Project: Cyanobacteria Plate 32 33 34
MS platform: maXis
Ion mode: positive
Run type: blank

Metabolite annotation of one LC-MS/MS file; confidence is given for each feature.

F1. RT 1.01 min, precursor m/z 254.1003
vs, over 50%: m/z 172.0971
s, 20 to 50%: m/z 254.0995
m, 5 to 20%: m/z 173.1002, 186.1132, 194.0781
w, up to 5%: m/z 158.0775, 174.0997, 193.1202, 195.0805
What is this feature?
C10H17NNaO5+; most likely C10H17NO5 as [M+Na]+. No structure assigned. Likely class: Carboxylic acids and derivatives. Estimated probability 0.91.
Possible structures for C10H17NO5 [M+Na]+ (probability): 0.42 2-[acetyl(2-acetyloxyethyl)amino]ethyl acetate, CC(=O)OCCN(CCOC(C)=O)C(C)=O; 0.04 (2-acetamido-3-acetyloxybutyl) acetate, CC(=O)NC(COC(C)=O)C(C)OC(C)=O; 0.03 CC(=O)OCC(COC(C)=O)N(C)C(C)=O (in silico); 0.51 not listed
Annotated peaks: 172.0971: C8H14NO3+ (C2H3NaO2 lost); 186.1132: C9H16NO3+ (CHNaO2 lost); 194.0781: C8H13NNaO3+ (C2H4O2 lost); 254.0995: C10H17NNaO5+ precursor

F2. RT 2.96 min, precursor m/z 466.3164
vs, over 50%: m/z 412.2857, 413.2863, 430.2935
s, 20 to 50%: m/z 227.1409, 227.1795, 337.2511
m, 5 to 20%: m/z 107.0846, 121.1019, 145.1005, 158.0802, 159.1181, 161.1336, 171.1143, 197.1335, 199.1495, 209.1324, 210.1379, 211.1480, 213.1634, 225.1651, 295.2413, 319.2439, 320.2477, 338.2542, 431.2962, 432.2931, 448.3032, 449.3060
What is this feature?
[M+H]+, C26H43NO6, CC(CCC(O)=NCC(=O)O)C1CCC2C3C(O)CC4CC(O)CCC4(C)C3CC(O)C12C, glycocholic acid [level 2]. Class: Lipids and lipid-like molecules / Steroids and steroid derivatives.
Annotated peaks: 158.0802: C7H12NO3+ (piece *C(C)CCC(O)=NCC(=O)O); 197.1335: C15H17+; 209.1324: C16H17+; 211.1480: C16H19+; 213.1634: C16H21+; 225.1651: C17H21+; 227.1795: C17H23+; 319.2439: C24H31+; 337.2511: C24H33O+; 412.2857: C26H38NO3+ (3 H2O lost); 430.2935: C26H40NO4+ (2 H2O lost); 448.3032: C26H42NO5+ (H2O lost)

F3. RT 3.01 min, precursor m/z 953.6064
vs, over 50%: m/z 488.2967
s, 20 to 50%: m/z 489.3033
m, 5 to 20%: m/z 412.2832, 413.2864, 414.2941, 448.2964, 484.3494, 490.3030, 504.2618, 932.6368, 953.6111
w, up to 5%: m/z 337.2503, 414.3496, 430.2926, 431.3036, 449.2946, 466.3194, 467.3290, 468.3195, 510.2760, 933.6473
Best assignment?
Composition C52H86N2NaO12+; not identified further. Likely class: Steroids and steroid derivatives. Estimated probability 1.00.
Annotated peaks: 484.3494: C23H50NO9+; 953.6111: C52H86N2NaO12+ precursor

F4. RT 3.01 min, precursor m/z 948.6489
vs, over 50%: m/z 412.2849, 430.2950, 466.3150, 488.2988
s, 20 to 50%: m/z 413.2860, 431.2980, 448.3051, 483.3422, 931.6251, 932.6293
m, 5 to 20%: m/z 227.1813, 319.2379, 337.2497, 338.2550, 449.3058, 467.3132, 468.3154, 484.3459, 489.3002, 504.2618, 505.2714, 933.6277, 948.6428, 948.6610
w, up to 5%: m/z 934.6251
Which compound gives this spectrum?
Composition C52H90N3O12+; not identified further. Another ion of the same compound would help confirm this. Estimated probability 0.91.
Annotated peaks: 319.2379: C19H31N2O2+; 337.2497: C19H33N2O3+; 338.2550: C16H36NO6+; 412.2849: C26H38NO3+; 430.2950: C26H40NO4+; 448.3051: C26H42NO5+; 483.3422: C26H47N2O6+; 931.6251: C52H87N2O12+ (NH3 lost); 932.6293: C52H88N2O12+•; 933.6277: C51H87N3O12+•; 948.6428: C52H90N3O12+ precursor; 948.6610: C52H90N3O12+ precursor

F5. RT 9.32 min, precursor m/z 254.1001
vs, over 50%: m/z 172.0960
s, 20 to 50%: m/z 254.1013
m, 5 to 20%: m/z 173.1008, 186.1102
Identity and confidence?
C10H17NNaO5+; most likely C10H17NO5 as [M+Na]+. No structure assigned. Likely class: Carboxylic acids and derivatives. Estimated probability 0.91.
Possible structures for C10H17NO5 [M+Na]+ (probability): 0.42 2-[acetyl(2-acetyloxyethyl)amino]ethyl acetate, CC(=O)OCCN(CCOC(C)=O)C(C)=O; 0.04 (2-acetamido-3-acetyloxybutyl) acetate, CC(=O)NC(COC(C)=O)C(C)OC(C)=O; 0.03 CC(=O)OCC(COC(C)=O)N(C)C(C)=O (in silico); 0.51 not listed
Annotated peaks: 172.0960: C8H14NO3+ (C2H3NaO2 lost); 254.1013: C10H17NNaO5+ precursor

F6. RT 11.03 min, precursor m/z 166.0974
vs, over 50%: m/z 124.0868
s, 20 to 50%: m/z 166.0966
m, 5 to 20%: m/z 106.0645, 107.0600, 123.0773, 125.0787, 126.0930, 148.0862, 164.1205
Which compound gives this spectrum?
C8H12N3O+; most likely C8H11N3O as [M+H]+. No structure assigned. Likely class: Organonitrogen compounds. Estimated probability 0.94.
Possible structures for C8H11N3O [M+H]+ (probability): 0.05 N-(4,6-dimethylpyrimidin-2-yl)acetamide, CC(=O)Nc1nc(C)cc(C)n1; 0.05 N-(2,5-dimethylpyrimidin-4-yl)acetamide, CC(=O)Nc1nc(C)ncc1C (in silico); 0.90 not listed
Annotated peaks: 106.0645: C7H8N+ (CH4N2O lost); 107.0600: C6H7N2+ (C2H5NO lost); 124.0868: C6H10N3+ (C2H2O lost); 148.0862: C8H10N3+ (H2O lost); 166.0966: C8H12N3O+ precursor

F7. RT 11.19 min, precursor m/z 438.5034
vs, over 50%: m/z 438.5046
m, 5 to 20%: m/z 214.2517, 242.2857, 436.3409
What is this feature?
Composition C30H64N+; not identified further. Likely class: Organonitrogen compounds. Estimated probability 0.99.
Possible structures (probability): 0.12 N-(12-methyltridecyl)hexadecan-1-amine, CCCCCCCCCCCCCCCCNCCCCCCCCCCCC(C)C as [M+H]+; 0.08 Dimethyl-ditetradecylammonium, CCCCCCCCCCCCCC[N+](C)(C)CCCCCCCCCCCCCC as [M]+; 0.06 14-methyl-N-tetradecylpentadecan-1-amine, CCCCCCCCCCCCCCNCCCCCCCCCCCCCC(C)C as [M+H]+; 0.74 not listed
Annotated peaks: 214.2517: C14H32N+; 242.2857: C16H36N+; 438.5046: C30H64N+ precursor

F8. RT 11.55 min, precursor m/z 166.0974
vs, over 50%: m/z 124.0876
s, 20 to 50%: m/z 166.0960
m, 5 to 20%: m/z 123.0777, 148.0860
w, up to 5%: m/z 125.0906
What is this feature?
C8H12N3O+; most likely C8H11N3O as [M+H]+. No structure assigned. Likely class: Organonitrogen compounds. Estimated probability 0.99.
Possible structures for C8H11N3O [M+H]+ (probability): 0.05 N-(4,6-dimethylpyrimidin-2-yl)acetamide, CC(=O)Nc1nc(C)cc(C)n1; 0.05 N-(2,5-dimethylpyrimidin-4-yl)acetamide, CC(=O)Nc1nc(C)ncc1C (in silico); 0.90 not listed
Annotated peaks: 124.0876: C6H10N3+ (C2H2O lost); 148.0860: C8H10N3+ (H2O lost); 166.0960: C8H12N3O+ precursor

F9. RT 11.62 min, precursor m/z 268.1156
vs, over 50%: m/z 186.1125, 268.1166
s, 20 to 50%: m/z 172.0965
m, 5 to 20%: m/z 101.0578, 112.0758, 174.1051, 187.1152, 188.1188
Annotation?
C11H19NNaO5+; most likely C11H19NO5 as [M+Na]+. No structure assigned. Likely class: Carboxylic acids and derivatives. Estimated probability 0.96.
Possible structures for C11H19NO5 [M+Na]+ (probability): 0.11 CCC(=O)OCCN(CCOC(C)=O)C(C)=O (in silico); 0.09 2-[formyl(2-propanoyloxyethyl)amino]ethyl propanoate, CCC(=O)OCCN(C=O)CCOC(=O)CC; 0.80 not listed
Annotated peaks: 112.0758: C6H10NO+; 172.0965: C8H14NO3+ (C3H5NaO2 lost); 186.1125: C9H16NO3+ (C2H3NaO2 lost); 268.1166: C11H19NNaO5+ precursor

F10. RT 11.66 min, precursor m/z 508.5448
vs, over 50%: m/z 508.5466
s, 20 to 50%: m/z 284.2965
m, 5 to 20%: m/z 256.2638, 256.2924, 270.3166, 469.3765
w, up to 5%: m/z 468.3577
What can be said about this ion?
C34H70NO+; most likely C34H69NO as [M+H]+. No structure assigned. Likely class: Fatty Acyls. Estimated probability 0.95.
Possible structures for C34H69NO [M+H]+ (probability): 0.46 N-octadecylhexadecanamide, CCCCCCCCCCCCCCCCCCNC(=O)CCCCCCCCCCCCCCC; 0.04 N-hexadecyloctadecanamide, CCCCCCCCCCCCCCCCCC(=O)NCCCCCCCCCCCCCCCC; 0.03 CCCCCCCCCCCCCCCC(=O)NCCCCCCCCCCCCCCCC(C)C (in silico); 0.47 not listed
Annotated peaks: 256.2638: C16H34NO+; 270.3166: C18H40N+; 284.2965: C18H38NO+; 508.5466: C34H70NO+ precursor

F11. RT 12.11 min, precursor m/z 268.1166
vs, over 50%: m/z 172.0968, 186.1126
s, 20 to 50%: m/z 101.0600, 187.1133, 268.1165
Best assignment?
C11H19NNaO5+; most likely C11H19NO5 as [M+Na]+. No structure assigned. Likely class: Carboxylic acids and derivatives. Estimated probability 0.96.
Possible structures for C11H19NO5 [M+Na]+ (probability): 0.11 CCC(=O)OCCN(CCOC(C)=O)C(C)=O (in silico); 0.09 2-[formyl(2-propanoyloxyethyl)amino]ethyl propanoate, CCC(=O)OCCN(C=O)CCOC(=O)CC; 0.80 not listed
Annotated peaks: 101.0600: C5H9O2+; 172.0968: C8H14NO3+ (C3H5NaO2 lost); 186.1126: C9H16NO3+ (C2H3NaO2 lost); 268.1165: C11H19NNaO5+ precursor
